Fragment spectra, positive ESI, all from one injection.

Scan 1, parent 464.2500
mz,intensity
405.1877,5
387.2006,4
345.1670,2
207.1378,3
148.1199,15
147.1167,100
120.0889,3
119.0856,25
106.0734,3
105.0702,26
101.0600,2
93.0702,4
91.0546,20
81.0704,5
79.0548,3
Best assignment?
Ion C21H38NO10+, likely [M+NH4]+ of C21H34O10; structure open. Likely class: Carboxylic acids and derivatives. Estimated probability 0.94. RT 4.5 min.
Assigned peaks: 81.0704 C6H9+; 91.0546 C7H7+; 105.0702 C8H9+; 119.0856 C9H11+; 147.1167 C11H15+

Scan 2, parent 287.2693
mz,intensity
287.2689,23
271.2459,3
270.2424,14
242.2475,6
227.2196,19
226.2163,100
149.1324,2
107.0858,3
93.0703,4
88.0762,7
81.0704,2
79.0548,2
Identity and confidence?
Ion C16H35N2O2+, likely [M+H]+ of C16H34N2O2; structure open. Estimated probability 0.97. RT 4.3 min.
Chance of each structure for C16H34N2O2 [M+H]+: N-[2-(2-hydroxyethylamino)ethyl]dodecanamide, CCCCCCCCCCCC(=O)NCCNCCO (0.47); N-(2-aminoethyl)-N-(2-hydroxyethyl)dodecanamide, CCCCCCCCCCCC(=O)N(CCN)CCO (0.05); something else (0.48)
Assigned peaks: 88.0762 C4H10NO+; 226.2163 C14H28NO+; 242.2475 C15H32NO+; 270.2424 C16H32NO2+; 287.2689 C16H35N2O2+ (precursor)

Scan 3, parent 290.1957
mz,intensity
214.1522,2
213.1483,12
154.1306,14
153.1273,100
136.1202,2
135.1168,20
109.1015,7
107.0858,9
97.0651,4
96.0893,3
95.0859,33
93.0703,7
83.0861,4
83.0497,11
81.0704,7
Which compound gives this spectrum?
Ion C14H28NO5+, likely [M+NH4]+ of C14H24O5; structure open. Estimated probability 0.97. RT 4.4 min.
Assigned peaks: 81.0704 C6H9+; 83.0497 C5H7O+; 93.0703 C7H9+; 95.0859 C7H11+; 97.0651 C6H9O+; 107.0858 C8H11+; 109.1015 C8H13+; 135.1168 C10H15+; 153.1273 C10H17O+; 213.1483 C12H21O3+

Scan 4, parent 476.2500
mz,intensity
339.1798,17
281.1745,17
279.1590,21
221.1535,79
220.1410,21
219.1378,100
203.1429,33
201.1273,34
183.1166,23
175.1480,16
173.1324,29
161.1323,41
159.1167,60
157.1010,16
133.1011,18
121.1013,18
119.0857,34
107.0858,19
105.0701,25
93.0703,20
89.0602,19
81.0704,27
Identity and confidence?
Ion C22H38NO10+, likely [M+NH4]+ of C22H34O10; structure open. Estimated probability 0.95. RT 4.3 min.
Assigned peaks: 81.0704 C6H9+; 89.0602 C4H9O2+; 93.0703 C7H9+; 105.0701 C8H9+; 107.0858 C8H11+; 119.0857 C9H11+; 121.1013 C9H13+; 157.1010 C12H13+; 159.1167 C12H15+; 161.1323 C12H17+; 173.1324 C13H17+; 175.1480 C13H19+; 183.1166 C14H15+; 201.1273 C14H17O+; 203.1429 C14H19O+; 219.1378 C14H19O2+; 221.1535 C14H21O2+; 279.1590 C16H23O4+; 281.1745 C16H25O4+; 339.1798 C18H27O6+

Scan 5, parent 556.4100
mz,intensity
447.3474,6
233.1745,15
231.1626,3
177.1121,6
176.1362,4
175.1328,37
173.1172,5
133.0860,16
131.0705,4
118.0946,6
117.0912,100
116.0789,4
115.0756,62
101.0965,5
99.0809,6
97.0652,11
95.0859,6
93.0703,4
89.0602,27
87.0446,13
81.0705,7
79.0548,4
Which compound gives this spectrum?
Ion C27H58NO10+, likely [M+NH4]+ of C27H54O10; structure open. Estimated probability 0.92. RT 4.3 min.
Assigned peaks: 81.0705 C6H9+; 87.0446 C4H7O2+; 89.0602 C4H9O2+; 95.0859 C7H11+; 97.0652 C6H9O+; 99.0809 C6H11O+; 101.0965 C6H13O+; 115.0756 C6H11O2+; 117.0912 C6H13O2+; 173.1172 C9H17O3+; 175.1328 C9H19O3+; 233.1745 C12H25O4+

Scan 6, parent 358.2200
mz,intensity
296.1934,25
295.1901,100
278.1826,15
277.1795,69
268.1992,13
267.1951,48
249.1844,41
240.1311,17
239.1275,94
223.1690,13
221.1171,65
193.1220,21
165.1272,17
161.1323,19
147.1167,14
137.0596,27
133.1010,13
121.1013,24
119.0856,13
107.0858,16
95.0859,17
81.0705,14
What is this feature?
Ion C18H32NO6+, likely [M+NH4]+ of C18H28O6; structure open. Estimated probability 0.95. RT 4.5 min.
Assigned peaks: 81.0705 C6H9+; 95.0859 C7H11+; 107.0858 C8H11+; 119.0856 C9H11+; 121.1013 C9H13+; 137.0596 C8H9O2+; 147.1167 C11H15+; 161.1323 C12H17+; 165.1272 C11H17O+; 193.1220 C12H17O2+; 223.1690 C14H23O2+; 239.1275 C13H19O4+; 249.1844 C16H25O2+; 267.1951 C16H27O3+; 277.1795 C17H25O3+; 295.1901 C17H27O4+

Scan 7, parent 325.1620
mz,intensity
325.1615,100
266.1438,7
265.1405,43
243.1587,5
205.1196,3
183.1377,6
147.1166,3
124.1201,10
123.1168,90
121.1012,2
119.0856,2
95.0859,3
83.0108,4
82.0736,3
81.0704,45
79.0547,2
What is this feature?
Ion C15H26NaO6+, likely [M+Na]+ of C15H26O6; structure open. Estimated probability 0.98. RT 4.7 min.
Chance of each structure for C15H26O6 [M+Na]+: (3,6-diacetyloxy-2,4-dimethylheptyl) acetate, CC(=O)OCC(C)C(OC(C)=O)C(C)CC(C)OC(C)=O (0.05); [(3R,4S,6R)-4,6-diacetyloxy-7-methyloctan-3-yl] acetate, CCC(OC(C)=O)C(CC(OC(C)=O)C(C)C)OC(C)=O (0.04); CCCCCC(OC(C)=O)C(CCOC(C)=O)OC(C)=O (in silico) (0.03); something else (0.88)
Assigned peaks: 81.0704 C6H9+; 83.0108 C2H4NaO2+; 123.1168 C9H15+; 183.1377 C11H19O2+; 265.1405 C13H22NaO4+; 325.1615 C15H26NaO6+ (precursor)

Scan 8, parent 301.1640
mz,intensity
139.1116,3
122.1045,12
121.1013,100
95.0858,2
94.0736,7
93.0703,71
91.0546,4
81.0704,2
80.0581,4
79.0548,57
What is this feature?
Ion C15H25O6+, likely [M+H]+ of C15H24O6; structure open. Estimated probability 0.90. RT 4.3 min.
Assigned peaks: 79.0548 C6H7+; 93.0703 C7H9+; 121.1013 C9H13+

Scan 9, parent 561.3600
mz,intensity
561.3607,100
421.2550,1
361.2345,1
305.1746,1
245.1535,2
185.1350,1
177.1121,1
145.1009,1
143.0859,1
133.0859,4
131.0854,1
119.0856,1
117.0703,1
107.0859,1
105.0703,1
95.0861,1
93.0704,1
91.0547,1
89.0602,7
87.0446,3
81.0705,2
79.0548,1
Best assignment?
Ion C27H54NaO10+, likely [M+Na]+ of C27H54O10; structure open. This ion alone may not settle the call. Estimated probability 0.90. RT 4.3 min.
Assigned peaks: 79.0548 C6H7+; 81.0705 C6H9+; 87.0446 C4H7O2+; 89.0602 C4H9O2+; 91.0547 C7H7+; 93.0704 C7H9+; 95.0861 C7H11+; 105.0703 C8H9+; 107.0859 C8H11+; 117.0703 C9H9+; 119.0856 C9H11+; 131.0854 C10H11+; 143.0859 C11H11+; 145.1009 C11H13+; 245.1535 C16H21O2+; 561.3607 C27H54NaO10+ (precursor)

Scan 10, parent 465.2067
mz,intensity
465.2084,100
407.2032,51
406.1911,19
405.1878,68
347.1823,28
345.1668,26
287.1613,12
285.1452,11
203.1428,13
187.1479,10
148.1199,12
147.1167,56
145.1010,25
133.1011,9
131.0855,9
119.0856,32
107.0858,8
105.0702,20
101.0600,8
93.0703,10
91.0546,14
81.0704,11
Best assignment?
Ion C22H34NaO9+, likely [M+Na]+ of C22H34O9; structure open. Estimated probability 0.96. RT 4.5 min.
Assigned peaks: 81.0704 C6H9+; 91.0546 C7H7+; 93.0703 C7H9+; 101.0600 C5H9O2+; 105.0702 C8H9+; 107.0858 C8H11+; 119.0856 C9H11+; 131.0855 C10H11+; 145.1010 C11H13+; 147.1167 C11H15+; 187.1479 C14H19+; 203.1428 C14H19O+; 285.1452 C16H22NaO3+; 287.1613 C16H24NaO3+; 345.1668 C18H26NaO5+; 347.1823 C18H28NaO5+; 405.1878 C20H30NaO7+; 407.2032 C20H32NaO7+; 465.2084 C22H34NaO9+ (precursor)

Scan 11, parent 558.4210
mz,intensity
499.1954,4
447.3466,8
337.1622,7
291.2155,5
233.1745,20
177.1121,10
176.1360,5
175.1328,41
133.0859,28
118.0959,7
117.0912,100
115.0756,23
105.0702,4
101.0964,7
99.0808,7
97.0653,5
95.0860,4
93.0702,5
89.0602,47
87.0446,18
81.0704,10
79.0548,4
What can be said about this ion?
Ion C27H60NO10+, likely [M+NH4]+ of C27H56O10; structure open. Likely class: Organooxygen compounds. Estimated probability 0.95. RT 4.2 min.
Assigned peaks: 79.0548 C6H7+; 81.0704 C6H9+; 87.0446 C4H7O2+; 89.0602 C4H9O2+; 93.0702 C7H9+; 95.0860 C7H11+; 97.0653 C6H9O+; 99.0808 C6H11O+; 101.0964 C6H13O+; 105.0702 C8H9+; 115.0756 C6H11O2+; 117.0912 C6H13O2+; 175.1328 C9H19O3+; 233.1745 C12H25O4+; 291.2155 C15H31O5+

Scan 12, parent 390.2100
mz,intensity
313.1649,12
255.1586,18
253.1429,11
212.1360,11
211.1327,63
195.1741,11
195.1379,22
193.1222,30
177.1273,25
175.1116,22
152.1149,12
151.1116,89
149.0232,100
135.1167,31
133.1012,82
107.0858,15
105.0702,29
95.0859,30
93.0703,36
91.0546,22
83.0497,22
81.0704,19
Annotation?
Ion C18H32NO8+, likely [M+NH4]+ of C18H28O8; structure open. Estimated probability 0.96. RT 4.4 min.
Assigned peaks: 81.0704 C6H9+; 83.0497 C5H7O+; 91.0546 C7H7+; 93.0703 C7H9+; 95.0859 C7H11+; 105.0702 C8H9+; 107.0858 C8H11+; 135.1167 C10H15+; 149.0232 C8H5O3+; 151.1116 C10H15O+; 175.1116 C12H15O+; 177.1273 C12H17O+; 193.1222 C12H17O2+; 195.1379 C12H19O2+; 195.1741 C13H23O+; 211.1327 C12H19O3+; 253.1429 C14H21O4+; 255.1586 C14H23O4+; 313.1649 C16H25O6+

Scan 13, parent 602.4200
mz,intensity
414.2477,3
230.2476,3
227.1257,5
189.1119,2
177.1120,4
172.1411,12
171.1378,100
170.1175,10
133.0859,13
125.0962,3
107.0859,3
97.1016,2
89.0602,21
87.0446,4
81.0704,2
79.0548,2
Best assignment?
Not annotated. RT 4.6 min.

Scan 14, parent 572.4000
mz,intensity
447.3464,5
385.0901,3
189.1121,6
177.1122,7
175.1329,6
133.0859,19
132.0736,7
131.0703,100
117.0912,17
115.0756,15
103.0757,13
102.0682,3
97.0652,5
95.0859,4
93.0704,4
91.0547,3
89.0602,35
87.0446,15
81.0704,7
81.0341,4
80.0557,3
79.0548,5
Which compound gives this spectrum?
Ion C27H58NO11+, likely [M+NH4]+ of C27H54O11; structure open. Estimated probability 0.92. RT 4.2 min.
Assigned peaks: 79.0548 C6H7+; 81.0704 C6H9+; 87.0446 C4H7O2+; 89.0602 C4H9O2+; 97.0652 C6H9O+; 103.0757 C5H11O2+; 115.0756 C6H11O2+; 117.0912 C6H13O2+; 131.0703 C6H11O3+; 175.1329 C9H19O3+; 189.1121 C9H17O4+

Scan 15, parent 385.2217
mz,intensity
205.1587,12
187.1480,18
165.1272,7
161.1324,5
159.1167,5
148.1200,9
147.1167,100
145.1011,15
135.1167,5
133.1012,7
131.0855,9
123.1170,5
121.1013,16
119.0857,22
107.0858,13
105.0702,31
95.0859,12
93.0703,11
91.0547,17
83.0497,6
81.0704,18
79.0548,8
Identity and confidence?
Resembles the [M+H-H2O]+ spectrum of a known compound (CC(=O)CCC1=C(C)C(OC2OC(CO)C(O)C(O)C2O)C(O)CC1(C)C, m/z 371.2064); the precursor differs by +CH2. That gives C20H33O7+. Probably one more CH2 (methylated form or homolog); the site is not known. The scaffold is a hypothesis. RT 4.7 min.
Assigned peaks: 79.0548 C6H7+; 81.0704 C6H9+; 91.0547 C7H7+; 93.0703 C7H9+; 95.0859 C7H11+; 105.0702 C8H9+; 107.0858 C8H11+; 119.0857 C9H11+; 121.1013 C9H13+; 123.1170 C9H15+; 131.0855 C10H11+; 135.1167 C10H15+; 145.1011 C11H13+; 147.1167 C11H15+; 159.1167 C12H15+; 161.1324 C12H17+; 165.1272 C11H17O+; 187.1480 C14H19+; 205.1587 C14H21O+

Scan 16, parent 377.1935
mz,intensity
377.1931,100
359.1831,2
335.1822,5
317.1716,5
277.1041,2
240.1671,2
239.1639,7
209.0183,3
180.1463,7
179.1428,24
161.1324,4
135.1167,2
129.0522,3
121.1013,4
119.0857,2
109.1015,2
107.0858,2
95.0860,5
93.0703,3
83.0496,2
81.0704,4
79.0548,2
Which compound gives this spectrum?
Ion C19H30NaO6+, likely [M+Na]+ of C19H30O6; structure open. Estimated probability 0.97. RT 4.6 min.
Assigned peaks: 79.0548 C6H7+; 81.0704 C6H9+; 83.0496 C5H7O+; 93.0703 C7H9+; 95.0860 C7H11+; 107.0858 C8H11+; 109.1015 C8H13+; 119.0857 C9H11+; 121.1013 C9H13+; 129.0522 C4H10NaO3+; 135.1167 C10H15+; 161.1324 C12H17+; 179.1428 C12H19O+; 277.1041 C13H18NaO5+; 317.1716 C17H26NaO4+; 335.1822 C17H28NaO5+; 359.1831 C19H28NaO5+; 377.1931 C19H30NaO6+ (precursor)

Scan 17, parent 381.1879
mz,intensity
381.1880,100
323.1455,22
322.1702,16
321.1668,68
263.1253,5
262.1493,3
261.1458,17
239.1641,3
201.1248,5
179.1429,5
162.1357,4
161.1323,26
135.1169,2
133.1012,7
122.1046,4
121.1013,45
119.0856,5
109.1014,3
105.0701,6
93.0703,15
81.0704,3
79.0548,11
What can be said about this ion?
Ion C18H30NaO7+, likely [M+Na]+ of C18H30O7; structure open. Estimated probability 0.98. RT 4.3 min.
Assigned peaks: 79.0548 C6H7+; 81.0704 C6H9+; 93.0703 C7H9+; 105.0701 C8H9+; 109.1014 C8H13+; 119.0856 C9H11+; 121.1013 C9H13+; 161.1323 C12H17+; 179.1429 C12H19O+; 201.1248 C12H18NaO+; 239.1641 C14H23O3+; 261.1458 C14H22NaO3+; 263.1253 C13H20NaO4+; 321.1668 C16H26NaO5+; 323.1455 C15H24NaO6+; 381.1880 C18H30NaO7+ (precursor)

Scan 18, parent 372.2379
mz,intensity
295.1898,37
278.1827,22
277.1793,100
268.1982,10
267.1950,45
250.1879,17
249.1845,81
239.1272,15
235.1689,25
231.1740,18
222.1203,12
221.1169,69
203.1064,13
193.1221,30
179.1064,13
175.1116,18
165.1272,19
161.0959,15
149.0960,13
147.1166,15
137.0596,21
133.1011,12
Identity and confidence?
Ion C19H34NO6+, likely [M+NH4]+ of C19H30O6; structure open. Estimated probability 0.97. RT 4.6 min.
Assigned peaks: 137.0596 C8H9O2+; 147.1166 C11H15+; 149.0960 C10H13O+; 161.0959 C11H13O+; 165.1272 C11H17O+; 175.1116 C12H15O+; 179.1064 C11H15O2+; 193.1221 C12H17O2+; 203.1064 C13H15O2+; 231.1740 C16H23O+; 235.1689 C15H23O2+; 239.1272 C13H19O4+; 249.1845 C16H25O2+; 267.1950 C16H27O3+; 277.1793 C17H25O3+; 295.1898 C17H27O4+

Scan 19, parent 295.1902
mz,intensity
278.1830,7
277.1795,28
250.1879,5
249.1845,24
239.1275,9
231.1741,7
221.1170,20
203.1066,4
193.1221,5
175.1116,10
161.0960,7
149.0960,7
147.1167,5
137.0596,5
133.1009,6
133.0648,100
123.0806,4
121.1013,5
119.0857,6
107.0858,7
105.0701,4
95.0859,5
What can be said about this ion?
Ion formula C17H27O4+; adduct and structure open. Estimated probability 1.00. RT 4.6 min.
Assigned peaks: 95.0859 C7H11+; 105.0701 C8H9+; 107.0858 C8H11+; 119.0857 C9H11+; 121.1013 C9H13+; 123.0806 C8H11O+; 133.0648 C9H9O+; 137.0596 C8H9O2+; 147.1167 C11H15+; 149.0960 C10H13O+; 161.0960 C11H13O+; 175.1116 C12H15O+; 193.1221 C12H17O2+; 221.1170 C13H17O3+; 231.1741 C16H23O+; 239.1275 C13H19O4+; 249.1845 C16H25O2+; 277.1795 C17H25O3+

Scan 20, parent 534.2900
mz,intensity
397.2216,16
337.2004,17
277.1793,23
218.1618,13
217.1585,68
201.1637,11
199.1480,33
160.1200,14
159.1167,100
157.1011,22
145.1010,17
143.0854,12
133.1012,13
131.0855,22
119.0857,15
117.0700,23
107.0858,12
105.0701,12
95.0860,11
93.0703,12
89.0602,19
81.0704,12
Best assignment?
Ion C25H44NO11+, likely [M+NH4]+ of C25H40O11; structure open. Estimated probability 0.99. RT 4.6 min.
Assigned peaks: 81.0704 C6H9+; 89.0602 C4H9O2+; 93.0703 C7H9+; 95.0860 C7H11+; 105.0701 C8H9+; 107.0858 C8H11+; 117.0700 C9H9+; 119.0857 C9H11+; 131.0855 C10H11+; 143.0854 C11H11+; 145.1010 C11H13+; 157.1011 C12H13+; 159.1167 C12H15+; 199.1480 C15H19+; 201.1637 C15H21+; 217.1585 C15H21O+; 277.1793 C17H25O3+; 337.2004 C19H29O5+; 397.2216 C21H33O7+

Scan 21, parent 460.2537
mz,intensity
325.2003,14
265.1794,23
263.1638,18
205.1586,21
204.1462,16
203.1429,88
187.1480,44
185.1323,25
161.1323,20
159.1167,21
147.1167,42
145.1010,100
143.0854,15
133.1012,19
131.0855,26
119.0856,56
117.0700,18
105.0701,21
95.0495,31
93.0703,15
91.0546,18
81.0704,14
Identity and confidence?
Ion C22H38NO9+, likely [M+NH4]+ of C22H34O9; structure open. Estimated probability 0.93. RT 4.5 min.
Assigned peaks: 81.0704 C6H9+; 91.0546 C7H7+; 93.0703 C7H9+; 95.0495 C6H7O+; 105.0701 C8H9+; 117.0700 C9H9+; 119.0856 C9H11+; 131.0855 C10H11+; 143.0854 C11H11+; 145.1010 C11H13+; 147.1167 C11H15+; 159.1167 C12H15+; 161.1323 C12H17+; 185.1323 C14H17+; 187.1480 C14H19+; 203.1429 C14H19O+; 205.1586 C14H21O+; 263.1638 C16H23O3+; 265.1794 C16H25O3+; 325.2003 C18H29O5+

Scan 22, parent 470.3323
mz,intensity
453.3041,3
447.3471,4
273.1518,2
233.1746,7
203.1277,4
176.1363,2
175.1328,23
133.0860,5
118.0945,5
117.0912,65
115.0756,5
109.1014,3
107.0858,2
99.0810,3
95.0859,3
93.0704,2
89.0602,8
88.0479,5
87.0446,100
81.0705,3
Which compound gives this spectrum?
Ion C22H48NO9+, likely [M+NH4]+ of C22H44O9; structure open. Likely class: Organooxygen compounds. Estimated probability 0.94. RT 4.2 min.
Assigned peaks: 87.0446 C4H7O2+; 89.0602 C4H9O2+; 115.0756 C6H11O2+; 117.0912 C6H13O2+; 175.1328 C9H19O3+; 233.1746 C12H25O4+

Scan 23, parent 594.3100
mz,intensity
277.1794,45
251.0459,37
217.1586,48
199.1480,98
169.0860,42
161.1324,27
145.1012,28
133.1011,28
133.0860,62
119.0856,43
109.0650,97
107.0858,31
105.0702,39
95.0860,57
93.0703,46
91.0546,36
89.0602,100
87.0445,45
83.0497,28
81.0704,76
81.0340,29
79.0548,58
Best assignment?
Ion C27H48NO13+, likely [M+NH4]+ of C27H44O13; structure open. Estimated probability 0.98. RT 4.5 min.
Assigned peaks: 79.0548 C6H7+; 81.0340 C5H5O+; 81.0704 C6H9+; 83.0497 C5H7O+; 87.0445 C4H7O2+; 89.0602 C4H9O2+; 91.0546 C7H7+; 93.0703 C7H9+; 95.0860 C7H11+; 105.0702 C8H9+; 107.0858 C8H11+; 109.0650 C7H9O+; 119.0856 C9H11+; 145.1012 C11H13+; 161.1324 C12H17+; 169.0860 C9H13O3+; 199.1480 C15H19+; 217.1586 C15H21O+; 277.1794 C17H25O3+

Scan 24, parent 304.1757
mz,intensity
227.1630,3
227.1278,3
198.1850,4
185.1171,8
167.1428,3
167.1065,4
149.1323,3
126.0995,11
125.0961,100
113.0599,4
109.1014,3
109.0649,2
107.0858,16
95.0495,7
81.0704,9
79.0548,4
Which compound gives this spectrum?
Ion C14H26NO6+, likely [M+NH4]+ of C14H22O6; structure open. Estimated probability 0.93. RT 4.2 min.
Assigned peaks: 79.0548 C6H7+; 81.0704 C6H9+; 95.0495 C6H7O+; 107.0858 C8H11+; 113.0599 C6H9O2+; 125.0961 C8H13O+; 167.1065 C10H15O2+; 185.1171 C10H17O3+; 198.1850 C12H24NO+

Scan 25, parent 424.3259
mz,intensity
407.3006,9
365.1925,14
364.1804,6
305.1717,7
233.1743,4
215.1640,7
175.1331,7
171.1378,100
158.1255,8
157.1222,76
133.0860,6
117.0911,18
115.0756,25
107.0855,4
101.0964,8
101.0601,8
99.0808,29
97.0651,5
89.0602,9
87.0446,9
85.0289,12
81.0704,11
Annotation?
Ion C21H46NO7+, likely [M+NH4]+ of C21H42O7; structure open. Estimated probability 0.91. RT 4.5 min.
Chance of each structure for C21H42O7 [M+NH4]+: C=CCOCC(C)OCC(C)OCC(C)OCC(C)OCC(C)OCC(C)O (0.17); C=CCOCCCOCCCOCCCOCCCOCCCOCCCO (in silico) (0.04); something else (0.79)
Assigned peaks: 81.0704 C6H9+; 85.0289 C4H5O2+; 87.0446 C4H7O2+; 89.0602 C4H9O2+; 97.0651 C6H9O+; 99.0808 C6H11O+; 101.0601 C5H9O2+; 101.0964 C6H13O+; 115.0756 C6H11O2+; 117.0911 C6H13O2+; 157.1222 C9H17O2+; 171.1378 C10H19O2+; 175.1331 C9H19O3+; 215.1640 C12H23O3+; 407.3006 C21H43O7+

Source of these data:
Organism or sample type: Homo sapiens
Instrument: Q Exactive
Preparation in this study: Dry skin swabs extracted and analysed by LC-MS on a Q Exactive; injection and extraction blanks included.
Sample: time: 2 days since placement; clinical group: pre rupture; material: skin swab, left hip (dry swab)
Title: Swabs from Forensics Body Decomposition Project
